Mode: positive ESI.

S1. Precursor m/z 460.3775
81.0701 <13%> C6H9+
95.0854 <16%> C7H11+
107.0854 <7%> C8H11+
109.1013 <10%> C8H13+
119.0855 <100%> C9H11+
121.1013 <6%> C9H13+
123.1167 <6%> C9H15+
135.0804 <19%> C9H11O+
187.1118 <7%> C13H15O+
199.1114 <8%> C14H15O+
205.1223 <17%> C13H17O2+
217.1228 <11%> C14H17O2+
219.2106 <8%> C16H27+
231.1372 <6%> C15H19O2+
346.7871 <5%>
407.3289 <17%> C29H43O+ (loss of 2 H2O + NH3)
415.2129 <4%>
425.3408 <83%> C29H45O2+ (loss of H2O + NH3)
Result: Likely formula C29H46O3 ([M+NH4]+, ion C29H50NO3+). Eluted at 7.1 min.

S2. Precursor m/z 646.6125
82.0652 <6%> C5H8N+
252.2684 <8%> C17H34N+
262.2526 <45%> C18H32N+
264.2683 <100%> C18H34N+
280.2632 <5%> C18H34NO+
282.2787 <10%> C18H36NO+
628.6012 <9%> C42H78NO2+ (loss of H2O)
Result: ceramide; Cer 42:3;O2; C42H79NO3; [M+H]+. Only the total of carbons and double bonds is known. Eluted at 7.8 min.

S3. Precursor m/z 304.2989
80.0495 <15%> C5H6N+
90.9765 <2%>
113.0597 <13%>
304.2992 <100%> C21H38N+ precursor
Result: Cetylpyridinium, CCCCCCCCCCCCCCCC[n+]1ccccc1 or a close isomer (C21H38N, [M]+). Likely class: Pyridines and derivatives. Eluted at 6.0 min.
Structure candidates for C21H38N [M]+, most likely first: Cetylpyridinium, CCCCCCCCCCCCCCCC[n+]1ccccc1 90%; something else 10%

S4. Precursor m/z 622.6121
236.2370 <10%> C16H30N+
252.2687 <8%> C17H34N+
264.2682 <100%> C18H34N+
282.2785 <11%> C18H36NO+
604.6025 <7%> C40H78NO2+ (loss of H2O)
Result: [M+H]+ of Cer 18:1;O2/22:0, C40H79NO3 (rule-based lipid annotation). Eluted at 9.4 min.

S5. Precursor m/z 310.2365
166.1226 <19%> C10H16NO+
264.2318 <26%> C17H30NO+ (loss of CH2O2)
292.2265 <100%> C18H30NO2+ (loss of H2O)
Result: The ion is C18H32NO3+. Eluted at 5.5 min.

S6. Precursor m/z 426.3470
95.0603 <100%> C5H7N2+
112.0869 <80%> C5H10N3+
408.3370 <4%> C27H42N3+ (loss of H2O)
426.3476 <89%> C27H44N3O+ precursor
Result: Likely formula C27H43N3O ([M+H]+, ion C27H44N3O+). Eluted at 5.3 min.

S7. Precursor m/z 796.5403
87.0441 <30%> C4H7O2+
89.0597 <100%> C4H9O2+
121.0647 <16%> C8H9O+
131.0702 <9%> C6H11O3+
133.0858 <66%> C6H13O3+
147.0804 <14%> C10H11O+
149.0961 <6%> C10H13O+
165.0909 <11%> C10H13O2+
175.0964 <5%> C8H15O4+
177.1122 <20%> C8H17O4+
233.1900 <28%> C16H25O+
259.2055 <4%> C18H27O+
277.2156 <32%> C18H29O2+
321.2424 <5%> C20H33O3+
796.5391 <7%> C40H78NO14+ precursor
Result: Likely formula C40H74O14 ([M+NH4]+, ion C40H78NO14+). Likely class: Benzene and substituted derivatives. Eluted at 5.2 min.
Structure candidates for C40H74O14 [M+NH4]+, most likely first: Triton X-100.13, CC(C)(C)CC(C)(C)c1ccc(OCCOCCOCCOCCOCCOCCOCCOCCOCCOCCOCCOCCOCCO)cc1 48%; CCCCCCCCc1ccc(OCCOCCOCCOCCOCCOCCOCCOCCOCCOCCOCCOCCOCCO)cc1 15%; something else 37%

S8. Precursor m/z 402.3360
121.0647 <100%> C8H9O+
138.0912 <31%> C8H12NO+
402.3361 <51%> C26H44NO2+ precursor
Result: Likely formula C26H43NO2 ([M+H]+, ion C26H44NO2+). Likely class: Phenols. Eluted at 6.5 min.

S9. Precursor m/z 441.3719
81.0699 <80%> C6H9+
93.0699 <52%> C7H9+
95.0855 <100%> C7H11+
105.0696 <35%> C8H9+
107.0854 <81%> C8H11+
109.1011 <86%> C8H13+
111.1166 <30%> C8H15+
119.0856 <58%> C9H11+
121.1011 <76%> C9H13+
123.1168 <45%> C9H15+
133.1012 <49%> C10H13+
135.1167 <75%> C10H15+
145.1012 <28%> C11H13+
147.1168 <59%> C11H15+
149.1326 <55%> C11H17+
159.1168 <37%> C12H15+
161.1322 <35%> C12H17+
423.3626 <48%> C30H47O+ (loss of H2O)
Result: The ion is C30H49O2+. Eluted at 6.4 min.
Structure candidates for C30H48O2 [M+H]+, most likely first: allobetulone, CC1(C)CCC23CCC4(C)C(CCC5C6(C)CCC(=O)C(C)(C)C6CCC54C)C2C1OC3 8%; Betulinaldehyde, C=C(C)C1CCC2(C=O)CCC3(C)C(CCC4C5(C)CCC(O)C(C)(C)C5CCC43C)C12 4%; CC1(C)CCC23CCC4(C)C(CCC5C6(C)C(=O)CCC(C)(C)C6CCC54C)C2C1OC3 4%; C=C(C=O)C1CCC2(C)CCC3(C)C(CCC4C5(C)CCC(O)C(C)(C)C5CCC43C)C12 3%; something else 81%

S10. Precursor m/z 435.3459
81.0699 <24%> C6H9+
93.0700 <12%> C7H9+
95.0854 <40%> C7H11+
107.0857 <24%> C8H11+
109.1012 <27%> C8H13+
135.1169 <12%> C10H15+
145.1013 <23%> C11H13+
149.0234 <13%> C8H5O3+
159.1170 <28%> C12H15+
213.1645 <12%> C16H21+
241.1949 <12%>
353.3199 <95%> C26H41+ (loss of CH6O4)
363.3047 <12%> C27H39+ (loss of H8O4)
371.3322 <57%> C26H43O+ (loss of CH2O2 + H2O)
381.3149 <51%> C27H41O+ (loss of 3 H2O)
399.3243 <100%> C27H43O2+ (loss of 2 H2O)
417.3560 <27%>
435.3467 <31%> C27H47O4+ precursor
Result: Likely formula C27H46O4 ([M+H]+, ion C27H47O4+). Eluted at 6.7 min.

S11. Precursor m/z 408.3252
79.0544 <7%> C6H7+
81.0700 <9%> C6H9+
91.0542 <6%> C7H7+
93.0698 <11%> C7H9+
95.0854 <7%> C7H11+
105.0698 <100%> C8H9+
107.0855 <6%> C8H11+
119.0857 <7%> C9H11+
121.1011 <9%> C9H13+
122.0963 <52%> C8H12N+
131.0855 <5%> C10H11+
133.1011 <7%> C10H13+
190.1223 <5%> C12H16NO+
203.1797 <7%> C15H23+
245.2258 <6%> C18H29+
269.2266 <5%> C20H29+
287.2364 <6%> C20H31O+
408.3271 <9%> C28H42NO+ precursor
Result: Likely formula C28H41NO ([M+H]+, ion C28H42NO+). Eluted at 6.8 min.

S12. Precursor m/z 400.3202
81.0700 <4%> C6H9+
95.0854 <5%> C7H11+
121.0647 <100%> C8H9O+
138.0913 <32%> C8H12NO+
311.2940 <4%>
400.3214 <19%> C26H42NO2+ precursor
Result: [M+H]+ of FA 18:2 amide of tyramine, C26H41NO2; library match, given at the level the spectrum supports. Double-bond position and branching are not determined. Compound class: N-acyl amide. Eluted at 6.2 min.

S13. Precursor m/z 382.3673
81.0700 <49%> C6H9+
83.0856 <69%> C6H11+
85.1011 <25%> C6H13+
95.0855 <59%> C7H11+
97.1011 <100%> C7H13+
109.1011 <31%> C8H13+
111.1167 <52%> C8H15+
121.1013 <17%> C9H13+
123.1166 <20%> C9H15+
125.1324 <27%> C9H17+
135.1167 <17%> C10H15+
149.1322 <11%> C11H17+
155.1430 <13%> C10H19O+
329.3209 <12%>
337.3458 <14%>
347.3314 <50%> C24H43O+ (loss of H2O + NH3)
365.3405 <20%> C24H45O2+ (loss of NH3)
382.3676 <46%> C24H48NO2+ precursor
Result: Level 3: related to the [M+H]+ ion of a known compound, NCCCCCCCCCCCCCCCC(=O)C1CCCCC1, with +C2H4O (+44.0262 Da). 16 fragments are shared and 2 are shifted. So [M+H]+ of C24H47NO2. The scaffold is a hypothesis. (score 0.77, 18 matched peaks). Eluted at 6.8 min.

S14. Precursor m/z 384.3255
81.0700 <8%> C6H9+
83.0856 <7%> C6H11+
95.0856 <9%> C7H11+
97.1012 <7%> C7H13+
105.0699 <100%> C8H9+
109.1011 <9%> C8H13+
122.0964 <85%> C8H12N+
148.0759 <7%> C9H10NO+
338.3414 <9%>
384.3264 <43%> C26H42NO+ precursor
Result: Likely formula C26H41NO ([M+H]+, ion C26H42NO+). Likely class: Fatty Acyls. Eluted at 6.8 min.

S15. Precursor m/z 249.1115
99.0441 <5%> C5H7O2+
107.0854 <6%> C8H11+
133.0647 <100%> C9H9O+
151.0753 <13%> C9H11O2+ (loss of C5H6O2)
249.1120 <11%> C14H17O4+ precursor
Result: The ion is C14H17O4+. Eluted at 5.8 min.

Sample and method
Organism: Homo sapiens
Mass spectrometer: Q Exactive
Clinical group: no disease reported
Material: tooth powder
Method: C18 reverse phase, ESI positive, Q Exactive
Extract: methanol-water (1:1)
Dataset: phase2 1000 teeth
